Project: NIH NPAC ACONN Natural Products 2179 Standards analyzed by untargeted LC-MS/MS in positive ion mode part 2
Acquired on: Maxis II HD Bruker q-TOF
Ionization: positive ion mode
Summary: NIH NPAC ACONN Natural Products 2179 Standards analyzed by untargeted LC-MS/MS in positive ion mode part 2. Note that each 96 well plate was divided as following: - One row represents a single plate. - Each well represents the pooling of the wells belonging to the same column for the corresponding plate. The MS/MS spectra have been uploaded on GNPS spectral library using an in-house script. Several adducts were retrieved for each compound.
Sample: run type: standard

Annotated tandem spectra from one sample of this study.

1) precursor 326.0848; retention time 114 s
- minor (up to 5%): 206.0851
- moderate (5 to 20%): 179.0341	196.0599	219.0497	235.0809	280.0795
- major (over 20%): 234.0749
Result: Likely formula C14H15NO8 ([M+H]+, ion C14H16NO8+). Class: Carboxylic acids and derivatives. Estimated probability 0.90.
Structure candidates for C14H15NO8 [M+H]+, most likely first: Cc1c(O)c(O)c(O)c2c1C(=O)N(C(CCC(=O)O)C(=O)O)C2 (in silico): 0.20; something else: 0.80

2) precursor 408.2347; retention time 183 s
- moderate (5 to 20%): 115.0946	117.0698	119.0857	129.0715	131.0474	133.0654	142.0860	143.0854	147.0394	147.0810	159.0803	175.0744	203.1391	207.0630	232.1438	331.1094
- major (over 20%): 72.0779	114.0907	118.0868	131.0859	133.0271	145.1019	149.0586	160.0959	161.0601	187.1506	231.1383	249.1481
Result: Likely formula C22H33NO6 ([M+H]+, ion C22H34NO6+). Estimated probability 0.91.
Structure candidates for C22H33NO6 [M+H]+, most likely first: Berkedrimane B, CC(=O)NC(C(=O)OC1CCC(C)(C)C2CC=C3C(=O)OCC3(O)C12C)C(C)C: 0.18; Minioluteumide E, CC(=O)NC(C(=O)OC1CC2C(C)(C)CCC(O)C2(C)C2=C1C(=O)OC2)C(C)C: 0.03; something else: 0.79

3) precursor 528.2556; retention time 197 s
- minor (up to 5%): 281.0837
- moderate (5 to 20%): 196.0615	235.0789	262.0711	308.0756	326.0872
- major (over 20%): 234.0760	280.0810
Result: The ion is C29H38NO8+. Class: Carboxylic acids and derivatives. Estimated probability 0.96.

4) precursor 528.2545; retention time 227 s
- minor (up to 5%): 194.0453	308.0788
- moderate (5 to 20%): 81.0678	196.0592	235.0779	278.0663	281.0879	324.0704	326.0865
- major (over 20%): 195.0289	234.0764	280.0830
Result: The ion is C29H38NO8+. Estimated probability 0.96.

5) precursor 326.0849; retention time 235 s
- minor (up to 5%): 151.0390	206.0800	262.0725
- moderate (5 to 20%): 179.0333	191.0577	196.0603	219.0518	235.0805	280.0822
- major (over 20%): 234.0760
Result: Likely formula C14H15NO8 ([M+H]+, ion C14H16NO8+). Estimated probability 0.93.
Structure candidates for C14H15NO8 [M+H]+, most likely first: Cc1c(O)c(O)c(O)c2c1C(=O)N(C(CCC(=O)O)C(=O)O)C2 (in silico): 0.20; something else: 0.80

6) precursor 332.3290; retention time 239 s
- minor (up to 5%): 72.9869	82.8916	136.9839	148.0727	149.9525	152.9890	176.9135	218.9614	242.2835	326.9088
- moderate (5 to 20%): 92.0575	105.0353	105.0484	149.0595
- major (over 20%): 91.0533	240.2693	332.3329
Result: The ion is C23H42N+. Class: Benzene and substituted derivatives. Estimated probability 1.00.

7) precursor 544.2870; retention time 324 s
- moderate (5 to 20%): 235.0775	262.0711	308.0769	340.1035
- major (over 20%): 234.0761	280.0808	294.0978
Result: Likely formula C30H41NO8 ([M+H]+, ion C30H42NO8+). Class: Carboxylic acids and derivatives. Estimated probability 0.94.
Structure candidates for C30H41NO8 [M+H]+, most likely first: COC(=O)CCC(C(=O)O)N1Cc2c(cc(OC)c(OCC=C(C)CCC=C(C)CCC=C(C)C)c2O)C1=O (in silico): 0.14; COC(=O)C(CCC(=O)O)N1Cc2c(cc(OC)c(OCC=C(C)CCC=C(C)CCC=C(C)C)c2O)C1=O (in silico): 0.09; something else: 0.77
